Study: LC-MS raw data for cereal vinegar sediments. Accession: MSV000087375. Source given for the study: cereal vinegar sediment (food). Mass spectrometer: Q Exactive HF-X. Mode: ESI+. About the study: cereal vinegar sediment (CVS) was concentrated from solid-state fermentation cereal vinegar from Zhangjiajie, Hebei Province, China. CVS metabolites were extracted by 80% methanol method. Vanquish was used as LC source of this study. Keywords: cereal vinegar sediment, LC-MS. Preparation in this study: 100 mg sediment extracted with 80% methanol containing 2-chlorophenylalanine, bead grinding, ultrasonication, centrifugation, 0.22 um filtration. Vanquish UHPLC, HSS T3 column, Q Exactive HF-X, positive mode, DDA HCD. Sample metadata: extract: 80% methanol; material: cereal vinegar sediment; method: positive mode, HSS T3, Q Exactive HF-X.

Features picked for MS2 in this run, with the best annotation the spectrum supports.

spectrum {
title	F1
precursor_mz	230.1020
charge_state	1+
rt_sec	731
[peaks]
57.071 127 C4H9+
62.061 150 C2H8NO+
81.034 149 C5H5O+
86.061 671 C4H8NO+
86.097 101 C5H12N+
97.029 195 C5H5O2+
98.061 778 C5H8NO+
105.071 369 C8H9+
111.044 130 C6H7O2+
121.029 609 C7H5O2+
122.033 615
141.055 108 C7H9O3+ (C3H7NO2 lost)
151.087 107
152.090 416
153.067 106
166.019 121
166.087 173 C9H12NO2+ (CH2O2 + H2O lost)
182.082 379 C9H12NO3+ (CH4O2 lost)
184.083 462
184.114 224
188.079 161
194.082 999 C10H12NO3+ (2 H2O lost)
194.101 370
202.091 173
212.094 410
212.110 193
212.127 262
212.238 215
}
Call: Composition C10H16NO5+; not identified further.

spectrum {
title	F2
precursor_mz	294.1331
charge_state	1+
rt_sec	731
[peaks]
79.055 43 C6H7+
81.071 44 C6H9+
107.050 60 C7H7O+
135.045 999 C8H7O2+
199.088 93
206.137 49
209.072 53
227.082 303
234.132 54
248.128 77 C14H18NO3+ (CH2O2 lost)
276.203 74
277.217 67
}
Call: Composition C15H20NO5+; not identified further.

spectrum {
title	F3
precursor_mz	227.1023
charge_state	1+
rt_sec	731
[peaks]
67.055 149 C5H7+
69.071 162 C5H9+
70.066 290 C4H8N+
81.034 531 C5H5O+
81.071 251 C6H9+
83.086 254 C6H11+
86.097 999 C5H12N+
95.086 450 C7H11+
97.102 136 C7H13+
109.102 270 C8H13+
114.092 126 C6H12NO+
145.955 163
150.055 161 C8H8NO2+ (C2H7NO2 lost)
154.159 187
163.941 148
163.965 171
171.081 212
175.149 302
178.050 434 C9H8NO3+ (CH7NO lost)
181.098 233 C9H13N2O2+ (CH2O2 lost)
182.097 146
182.155 283
197.108 165
199.073 166
199.090 799
199.181 272
209.071 322
209.093 365 C10H13N2O3+ (H2O lost)
}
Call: Composition C10H15N2O4+; not identified further.

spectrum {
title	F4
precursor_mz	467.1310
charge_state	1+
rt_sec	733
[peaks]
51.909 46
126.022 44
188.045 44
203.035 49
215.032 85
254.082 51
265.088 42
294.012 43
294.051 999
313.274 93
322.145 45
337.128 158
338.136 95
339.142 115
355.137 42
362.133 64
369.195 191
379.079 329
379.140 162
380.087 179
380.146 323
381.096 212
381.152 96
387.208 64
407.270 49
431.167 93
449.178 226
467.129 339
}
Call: Not annotated.

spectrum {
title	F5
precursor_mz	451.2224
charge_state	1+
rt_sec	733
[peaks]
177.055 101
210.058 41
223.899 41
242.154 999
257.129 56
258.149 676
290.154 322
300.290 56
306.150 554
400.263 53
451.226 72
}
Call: Not annotated.
